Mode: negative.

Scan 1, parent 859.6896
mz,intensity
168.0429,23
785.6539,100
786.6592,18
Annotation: Main product ions: 785.6539 C45H90N2O6P-, 168.0429 C4H11NO4P-. [M+CH3COO]- of SM 41:1;O2, C46H93N2O6P. Confidence 0.97. Elutes at 17.2 min. CE 30.

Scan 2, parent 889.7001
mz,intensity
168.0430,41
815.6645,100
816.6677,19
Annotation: Fragment formulas: 815.6645 C46H92N2O7P-, 168.0430 C4H11NO4P-. [M+CH3COO]- of SM 42:1;O3, C47H95N2O7P. Confidence 0.96. Elutes at 17.2 min. CE 30.

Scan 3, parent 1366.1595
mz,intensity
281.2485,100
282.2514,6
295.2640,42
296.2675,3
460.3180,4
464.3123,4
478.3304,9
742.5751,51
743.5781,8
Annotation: Unassigned. Elutes at 17.2 min. CE 30.

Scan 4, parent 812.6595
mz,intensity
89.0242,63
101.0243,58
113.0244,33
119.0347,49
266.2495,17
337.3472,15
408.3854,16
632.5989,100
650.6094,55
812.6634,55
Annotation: Main product ions: 650.6094 C41H80NO4-, 632.5989 C41H78NO3-, 119.0347 C4H7O4-, 113.0244 C5H5O3-, 101.0243 C4H5O3-, 89.0242 C3H5O3-. [M-H]- of HexCer 41:1;O3, C47H91NO9. Confidence 0.97. Elutes at 17.2 min. CE 30.

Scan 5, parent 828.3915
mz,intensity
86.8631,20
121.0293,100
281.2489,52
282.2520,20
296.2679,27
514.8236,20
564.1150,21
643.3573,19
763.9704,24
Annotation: Not annotated. Elutes at 17.2 min. CE 30.

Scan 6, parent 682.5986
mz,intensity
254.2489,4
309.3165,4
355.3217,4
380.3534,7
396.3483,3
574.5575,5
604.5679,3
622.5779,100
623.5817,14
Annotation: Main product ions: 622.5779 C39H76NO4-, 574.5575 C38H72NO2-, 380.3534 C24H46NO2-, 254.2489 C16H32NO-. Composition C41H80NO6-; not identified further. Confidence 1.00. Elutes at 17.3 min. CE 30.

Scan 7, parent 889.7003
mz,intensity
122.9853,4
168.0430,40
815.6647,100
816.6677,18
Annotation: Peaks explained: 815.6647 C46H92N2O7P-, 168.0430 C4H11NO4P-. [M+CH3COO]- of SM 42:1;O3, C47H95N2O7P. Confidence 0.96. Elutes at 17.3 min. CE 30.

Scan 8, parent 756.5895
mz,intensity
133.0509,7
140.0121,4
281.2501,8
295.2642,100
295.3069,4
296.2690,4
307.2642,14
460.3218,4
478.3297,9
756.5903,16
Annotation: Fragments: 478.3297 C24H49NO6P-, 307.2642 C20H35O2-, 295.2642 C19H35O2-, 140.0121 C2H7NO4P-, 133.0509 C5H9O4-. Ion C43H83NO7P-, likely [M-H]- of C43H84NO7P; structure open. Confidence 0.97. Elutes at 17.3 min. CE 30.

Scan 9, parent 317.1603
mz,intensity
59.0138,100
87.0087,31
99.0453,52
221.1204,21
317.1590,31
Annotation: Composition C15H25O7-; not identified further. Confidence 0.95. Elutes at 17.3 min. CE 30.

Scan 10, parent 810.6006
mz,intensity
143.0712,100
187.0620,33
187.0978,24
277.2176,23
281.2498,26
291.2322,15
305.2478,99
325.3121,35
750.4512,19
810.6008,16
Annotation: phosphatidylethanolamine; PE 20:3_21:0; C46H86NO8P; [M-H]-. Elutes at 17.3 min. CE 30.

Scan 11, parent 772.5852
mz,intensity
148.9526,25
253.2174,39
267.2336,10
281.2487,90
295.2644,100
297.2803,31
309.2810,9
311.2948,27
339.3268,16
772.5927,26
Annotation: Fragment formulas: 297.2803 C19H37O2-, 295.2644 C19H35O2-, 281.2487 C18H33O2-, 253.2174 C16H29O2-. Level 3: PE 38:1 | C43H84NO8P | [M-H]-. Elutes at 17.3 min. CE 30.

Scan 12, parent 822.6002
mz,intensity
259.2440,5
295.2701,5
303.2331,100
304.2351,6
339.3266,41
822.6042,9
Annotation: Fragments: 339.3266 C22H43O2-, 303.2331 C20H31O2-, 259.2440 C19H31-. Ion C47H85NO8P-, likely [M-H]- of C47H86NO8P; structure open. Likely class: Glycerophospholipids. Confidence 0.99. Elutes at 17.3 min. CE 30.

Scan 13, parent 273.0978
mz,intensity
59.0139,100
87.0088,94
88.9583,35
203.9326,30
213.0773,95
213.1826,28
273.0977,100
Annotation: Fragments: 213.0773 C10H13O5-, 87.0088 C3H3O3-, 59.0139 C2H3O2-. Composition C12H17O7-; not identified further. Confidence 0.99. Elutes at 17.3 min. CE 30.

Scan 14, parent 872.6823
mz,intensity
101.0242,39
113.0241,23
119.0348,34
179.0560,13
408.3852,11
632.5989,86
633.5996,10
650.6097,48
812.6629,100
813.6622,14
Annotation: Fragments: 812.6629 C47H90NO9-, 632.5989 C41H78NO3-. Ion C49H94NO11-, likely [M+CH3COO]- of C47H91NO9; structure open. Likely class: Sphingolipids. Confidence 0.99. Elutes at 17.3 min. CE 30.

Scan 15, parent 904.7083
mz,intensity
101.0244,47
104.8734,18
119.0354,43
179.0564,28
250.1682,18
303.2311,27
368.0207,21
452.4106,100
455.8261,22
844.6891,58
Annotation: Peaks explained: 844.6891 C48H94NO10-, 452.4106 C28H54NO3-. Ion C50H98NO12-, likely [M+CH3COO]- of C48H95NO10; structure open. Confidence 0.92. Elutes at 17.3 min. CE 30.

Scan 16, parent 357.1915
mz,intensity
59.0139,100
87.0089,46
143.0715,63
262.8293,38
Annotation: Fragment formulas: 143.0715 C7H11O3-, 87.0089 C3H3O3-, 59.0139 C2H3O2-. Composition C18H29O7-; not identified further. Confidence 0.99. Elutes at 17.3 min. CE 30.

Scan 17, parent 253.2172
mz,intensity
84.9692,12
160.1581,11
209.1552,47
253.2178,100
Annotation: Composition C16H29O2-; not identified further. Possibly formed in the source. Confidence 0.98. Elutes at 17.3 min. CE 30.

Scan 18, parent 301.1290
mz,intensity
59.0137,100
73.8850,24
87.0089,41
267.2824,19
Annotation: Main product ions: 87.0089 C3H3O3-, 59.0137 C2H3O2-. Composition C14H21O7-; not identified further. Confidence 0.91. Elutes at 17.3 min. CE 30.

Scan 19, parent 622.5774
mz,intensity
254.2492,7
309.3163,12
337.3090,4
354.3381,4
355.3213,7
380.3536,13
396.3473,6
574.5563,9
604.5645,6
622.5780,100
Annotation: Assigned ions: 574.5563 C38H72NO2-, 380.3536 C24H46NO2-, 309.3163 C21H41O-, 254.2492 C16H32NO-. Composition C39H76NO4-; not identified further. Confidence 1.00. Elutes at 17.4 min. CE 30.

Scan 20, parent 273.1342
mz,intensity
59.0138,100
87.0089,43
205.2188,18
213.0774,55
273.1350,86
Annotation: Fragment formulas: 213.0774 C10H13O5-, 87.0089 C3H3O3-, 59.0138 C2H3O2-. Composition C13H21O6-; not identified further. Confidence 0.99. Elutes at 17.4 min. CE 30.

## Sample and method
Species: Caenorhabditis elegans
Acquired on: Thermo Orbitrap ID-X Tribrid
Study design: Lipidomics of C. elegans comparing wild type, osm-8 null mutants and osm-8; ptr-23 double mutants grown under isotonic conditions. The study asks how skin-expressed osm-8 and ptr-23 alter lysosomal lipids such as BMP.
Genotype: wild type
Method: negative mode lipidomics, C18
Medium: NGM plates with OP50, 51 mM NaCl
Time: day 1 adult
Material: whole worms (day 1 adults)
Title: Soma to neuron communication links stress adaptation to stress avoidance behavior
